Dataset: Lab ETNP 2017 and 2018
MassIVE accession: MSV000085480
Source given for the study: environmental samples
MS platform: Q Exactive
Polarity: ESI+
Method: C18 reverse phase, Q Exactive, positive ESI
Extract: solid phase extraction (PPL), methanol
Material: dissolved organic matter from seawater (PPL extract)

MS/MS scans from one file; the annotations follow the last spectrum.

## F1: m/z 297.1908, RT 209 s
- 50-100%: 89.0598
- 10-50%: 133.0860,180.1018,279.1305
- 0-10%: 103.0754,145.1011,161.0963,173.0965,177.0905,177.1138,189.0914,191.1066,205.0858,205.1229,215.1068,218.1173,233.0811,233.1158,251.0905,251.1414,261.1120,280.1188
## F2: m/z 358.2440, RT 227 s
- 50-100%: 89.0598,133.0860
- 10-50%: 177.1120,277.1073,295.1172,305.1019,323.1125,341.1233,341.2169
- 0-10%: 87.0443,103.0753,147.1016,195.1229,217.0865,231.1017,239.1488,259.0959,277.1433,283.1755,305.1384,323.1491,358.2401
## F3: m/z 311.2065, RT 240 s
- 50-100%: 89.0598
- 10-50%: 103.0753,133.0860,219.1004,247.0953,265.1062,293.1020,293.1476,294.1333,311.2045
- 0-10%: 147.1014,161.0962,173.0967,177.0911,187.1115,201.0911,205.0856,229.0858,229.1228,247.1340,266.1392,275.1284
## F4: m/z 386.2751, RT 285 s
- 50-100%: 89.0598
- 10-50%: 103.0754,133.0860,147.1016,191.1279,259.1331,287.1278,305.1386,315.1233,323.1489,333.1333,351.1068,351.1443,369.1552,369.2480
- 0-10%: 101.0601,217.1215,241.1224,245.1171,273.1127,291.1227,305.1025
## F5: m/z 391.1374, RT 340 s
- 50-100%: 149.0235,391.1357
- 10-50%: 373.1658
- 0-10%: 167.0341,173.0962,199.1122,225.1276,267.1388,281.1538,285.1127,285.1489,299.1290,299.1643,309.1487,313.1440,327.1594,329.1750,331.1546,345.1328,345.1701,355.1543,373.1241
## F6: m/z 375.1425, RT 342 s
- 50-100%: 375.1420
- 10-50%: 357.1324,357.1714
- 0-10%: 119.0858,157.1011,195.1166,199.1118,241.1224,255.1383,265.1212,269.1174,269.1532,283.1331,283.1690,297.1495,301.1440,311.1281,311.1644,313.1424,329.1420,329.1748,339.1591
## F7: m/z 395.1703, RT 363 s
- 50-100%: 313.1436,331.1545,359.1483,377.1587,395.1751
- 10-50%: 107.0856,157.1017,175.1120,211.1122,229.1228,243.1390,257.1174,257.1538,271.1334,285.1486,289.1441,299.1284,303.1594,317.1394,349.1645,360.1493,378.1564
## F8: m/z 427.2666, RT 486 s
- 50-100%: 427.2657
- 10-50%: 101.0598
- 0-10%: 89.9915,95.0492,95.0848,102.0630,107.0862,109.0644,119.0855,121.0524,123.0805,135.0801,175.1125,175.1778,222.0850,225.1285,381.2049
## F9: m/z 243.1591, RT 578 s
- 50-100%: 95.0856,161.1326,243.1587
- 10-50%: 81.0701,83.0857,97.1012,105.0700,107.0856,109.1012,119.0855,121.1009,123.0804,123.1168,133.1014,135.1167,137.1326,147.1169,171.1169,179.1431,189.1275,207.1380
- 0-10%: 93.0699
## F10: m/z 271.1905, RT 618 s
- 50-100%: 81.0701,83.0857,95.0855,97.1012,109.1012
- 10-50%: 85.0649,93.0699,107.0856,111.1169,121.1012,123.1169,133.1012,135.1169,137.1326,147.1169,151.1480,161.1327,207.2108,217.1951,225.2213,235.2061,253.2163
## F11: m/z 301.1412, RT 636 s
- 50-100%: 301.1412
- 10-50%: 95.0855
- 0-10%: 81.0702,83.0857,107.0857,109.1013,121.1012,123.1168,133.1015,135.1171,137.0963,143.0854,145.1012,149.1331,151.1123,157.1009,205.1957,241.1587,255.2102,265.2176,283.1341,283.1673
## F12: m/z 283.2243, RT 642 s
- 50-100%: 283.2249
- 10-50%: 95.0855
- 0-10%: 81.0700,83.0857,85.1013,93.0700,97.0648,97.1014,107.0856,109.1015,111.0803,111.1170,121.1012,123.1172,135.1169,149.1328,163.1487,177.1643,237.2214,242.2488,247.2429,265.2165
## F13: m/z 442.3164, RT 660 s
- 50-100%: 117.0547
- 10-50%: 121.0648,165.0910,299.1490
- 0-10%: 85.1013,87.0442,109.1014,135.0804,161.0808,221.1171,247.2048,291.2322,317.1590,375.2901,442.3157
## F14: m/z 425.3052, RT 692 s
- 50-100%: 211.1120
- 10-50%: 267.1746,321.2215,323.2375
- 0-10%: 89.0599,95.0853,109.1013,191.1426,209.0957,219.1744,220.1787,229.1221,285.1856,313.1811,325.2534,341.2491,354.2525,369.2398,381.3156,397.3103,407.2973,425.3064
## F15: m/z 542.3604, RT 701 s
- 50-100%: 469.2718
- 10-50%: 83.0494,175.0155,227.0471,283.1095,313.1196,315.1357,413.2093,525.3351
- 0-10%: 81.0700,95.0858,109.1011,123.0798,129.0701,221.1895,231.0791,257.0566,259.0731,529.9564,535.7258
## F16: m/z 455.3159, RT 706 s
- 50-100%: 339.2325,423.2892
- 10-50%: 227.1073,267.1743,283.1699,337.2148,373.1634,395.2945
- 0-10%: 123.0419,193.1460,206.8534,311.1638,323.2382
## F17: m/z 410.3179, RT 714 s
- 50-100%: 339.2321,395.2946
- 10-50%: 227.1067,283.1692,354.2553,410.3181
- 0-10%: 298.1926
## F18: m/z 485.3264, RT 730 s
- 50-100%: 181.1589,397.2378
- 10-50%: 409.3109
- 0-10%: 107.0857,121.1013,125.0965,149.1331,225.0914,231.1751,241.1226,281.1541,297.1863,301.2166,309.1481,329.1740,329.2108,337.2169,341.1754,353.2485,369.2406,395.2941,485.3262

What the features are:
F1 (297.1908): Likely formula C13H28O7 ([M+H]+, ion C13H29O7+). Confidence 0.96.
Candidates for C13H28O7 [M+H]+, with the chance of each: hexaethylene glycol monomethyl ether, COCCOCCOCCOCCOCCOCCO: 14%; none of these: 86%
Assigned peaks: 161.0963 C11H13O+; 145.1011 C11H13+; 133.0860 C6H13O3+; 103.0754 C5H11O2+; 89.0598 C4H9O2+
F2 (358.2440): Likely formula C15H32O8 ([M+NH4]+, ion C15H36NO8+). Confidence 1.00.
Candidates for C15H32O8 [M+NH4]+, with the chance of each: COCCOCCOCCOCCOCCOCCOCCO: 8%; OCCCOCCOCCOCCOCCOCCOCCO: 5%; none of these: 87%
Assigned peaks: 358.2401 C15H36NO8+ (precursor); 341.2169 C15H33O8+; 239.1488 C10H23O6+; 195.1229 C8H19O5+; 177.1120 C8H17O4+; 147.1016 C7H15O3+; 133.0860 C6H13O3+; 103.0753 C5H11O2+; 89.0598 C4H9O2+; 87.0443 C4H7O2+
F3 (311.2065): Likely formula C14H30O7 ([M+H]+, ion C14H31O7+).
Candidates for C14H30O7 [M+H]+, with the chance of each: CCC(CO)(CO)COCCOCCOCCOCCO: 22%; none of these: 78%
Assigned peaks: 311.2045 C14H31O7+ (precursor); 161.0962 C11H13O+; 147.1014 C7H15O3+; 133.0860 C6H13O3+; 103.0753 C5H11O2+; 89.0598 C4H9O2+
F4 (386.2751): Likely formula C17H36O8 ([M+NH4]+, ion C17H40NO8+). Confidence 0.97.
Assigned peaks: 369.2480 C17H37O8+; 191.1279 C9H19O4+; 147.1016 C7H15O3+; 133.0860 C6H13O3+; 103.0754 C5H11O2+; 101.0601 C5H9O2+; 89.0598 C4H9O2+
F5 (391.1374): Not annotated.
F6 (375.1425): The ion is C20H23O7+. May be an in-source fragment. Confidence 0.93.
Assigned peaks: 375.1420 C20H23O7+ (precursor); 357.1324 C20H21O6+; 311.1281 C19H19O4+; 301.1440 C18H21O4+; 297.1495 C19H21O3+; 283.1331 C18H19O3+; 269.1532 C18H21O2+; 269.1174 C17H17O3+; 255.1383 C17H19O2+; 241.1224 C16H17O2+; 199.1118 C14H15O+; 195.1166 C15H15+; 157.1011 C12H13+; 119.0858 C9H11+
F7 (395.1703): No annotation.
F8 (427.2666): Likely formula C21H40O7 ([M+Na]+, ion C21H40NaO7+). Another ion of the same compound would help confirm this.
Assigned peaks: 427.2657 C21H40NaO7+ (precursor); 225.1285 C16H17O+; 175.1125 C12H15O+; 135.0801 C9H11O+; 123.0805 C8H11O+; 119.0855 C9H11+; 109.0644 C7H9O+; 107.0862 C8H11+; 101.0598 C5H9O2+; 95.0848 C7H11+; 95.0492 C6H7O+
F9 (243.1591): The ion is C13H23O4+.
Assigned peaks: 243.1587 C13H23O4+ (precursor); 207.1380 C13H19O2+; 189.1275 C13H17O+; 179.1431 C12H19O+; 171.1169 C13H15+; 161.1326 C12H17+; 147.1169 C11H15+; 137.1326 C10H17+; 135.1167 C10H15+; 133.1014 C10H13+; 123.1168 C9H15+; 123.0804 C8H11O+; 121.1009 C9H13+; 119.0855 C9H11+; 109.1012 C8H13+; 107.0856 C8H11+; 105.0700 C8H9+; 97.1012 C7H13+; 95.0856 C7H11+; 93.0699 C7H9+; 83.0857 C6H11+; 81.0701 C6H9+
F10 (271.1905): The ion is C15H27O4+.
Assigned peaks: 161.1327 C12H17+; 151.1480 C11H19+; 147.1169 C11H15+; 137.1326 C10H17+; 135.1169 C10H15+; 133.1012 C10H13+; 123.1169 C9H15+; 121.1012 C9H13+; 111.1169 C8H15+; 109.1012 C8H13+; 107.0856 C8H11+; 97.1012 C7H13+; 95.0855 C7H11+; 93.0699 C7H9+; 85.0649 C5H9O+; 83.0857 C6H11+; 81.0701 C6H9+
F11 (301.1412): Likely formula C16H22O4 ([M+Na]+, ion C16H22NaO4+).
Assigned peaks: 301.1412 C16H22NaO4+ (precursor); 157.1009 C12H13+; 151.1123 C10H15O+; 149.1331 C11H17+; 145.1012 C11H13+; 143.0854 C11H11+; 137.0963 C9H13O+; 135.1171 C10H15+; 133.1015 C10H13+; 123.1168 C9H15+; 121.1012 C9H13+; 109.1013 C8H13+; 107.0857 C8H11+; 95.0855 C7H11+; 83.0857 C6H11+; 81.0702 C6H9+
F12 (283.2243): Likely formula C15H32O3 ([M+Na]+, ion C15H32NaO3+). Another ion of the same compound would help confirm this. Confidence 0.90.
Assigned peaks: 283.2249 C15H32NaO3+ (precursor); 177.1643 C13H21+; 163.1487 C12H19+; 149.1328 C11H17+; 135.1169 C10H15+; 123.1172 C9H15+; 121.1012 C9H13+; 111.1170 C8H15+; 111.0803 C7H11O+; 109.1015 C8H13+; 107.0856 C8H11+; 97.1014 C7H13+; 97.0648 C6H9O+; 95.0855 C7H11+; 93.0700 C7H9+; 85.1013 C6H13+; 83.0857 C6H11+; 81.0700 C6H9+
F13 (442.3164): Likely formula C24H40O6 ([M+NH4]+, ion C24H44NO6+). Confidence 0.98.
Candidates for C24H40O6 [M+NH4]+, with the chance of each: CCCCCCCCCc1ccc(OCCOCCOCCOCC(=O)OC)cc1: 43%; CCCCCCC(C)(C)c1ccc(OCCOCCOCCOCC(=O)OC)cc1 (in silico): 4%; none of these: 53%
Assigned peaks: 442.3157 C24H44NO6+ (precursor); 299.1490 C15H23O6+; 291.2322 C19H31O2+; 165.0910 C10H13O2+; 121.0648 C8H9O+; 117.0547 C5H9O3+; 87.0442 C4H7O2+; 85.1013 C6H13+
F14 (425.3052): Best ion formula, uncertain: C28H41O3+. Confidence 0.83.
Assigned peaks: 425.3064 C28H41O3+ (precursor); 397.3103 C27H41O2+; 381.3156 C27H41O+; 325.2534 C23H33O+; 323.2375 C23H31O+; 321.2215 C23H29O+; 285.1856 C19H25O2+; 267.1746 C19H23O+; 229.1221 C15H17O2+; 211.1120 C15H15O+; 191.1426 C13H19O+; 95.0853 C7H11+
F15 (542.3604): Best ion formula, uncertain: C29H53NO6P+. Confidence 0.81.
Assigned peaks: 525.3351 C29H50O6P+; 469.2718 C25H42O6P+; 413.2093 C21H34O6P+; 315.1357 C15H24O5P+; 313.1196 C15H22O5P+; 283.1095 C14H20O4P+; 259.0731 C11H16O5P+; 257.0566 C11H14O5P+; 231.0791 C10H16O4P+; 227.0471 C10H12O4P+; 175.0155 C6H8O4P+; 83.0494 C5H7O+
F16 (455.3159): The ion is C29H43O4+. Confidence 0.95.
Assigned peaks: 423.2892 C28H39O3+; 395.2945 C27H39O2+; 339.2325 C23H31O2+; 311.1638 C20H23O3+; 283.1699 C19H23O2+; 267.1743 C19H23O+; 227.1073 C15H15O2+
F17 (410.3179): Level 4: C23H40FN3O2 | [M+H]+.
Assigned peaks: 410.3181 C23H41FN3O2+ (precursor); 395.2946 C22H38FN3O2+•; 354.2553 C19H33FN3O2+; 339.2321 C18H30FN3O2+•; 298.1926 C15H25FN3O2+; 283.1692 C14H22FN3O2+•; 227.1067 C10H14FN3O2+•
F18 (485.3264): The ion is C30H45O5+.
Assigned peaks: 485.3262 C30H45O5+ (precursor); 409.3109 C28H41O2+; 397.2378 C25H33O4+; 395.2941 C27H39O2+; 353.2485 C24H33O2+; 337.2169 C23H29O2+; 281.1541 C19H21O2+; 181.1589 C12H21O+; 149.1331 C11H17+
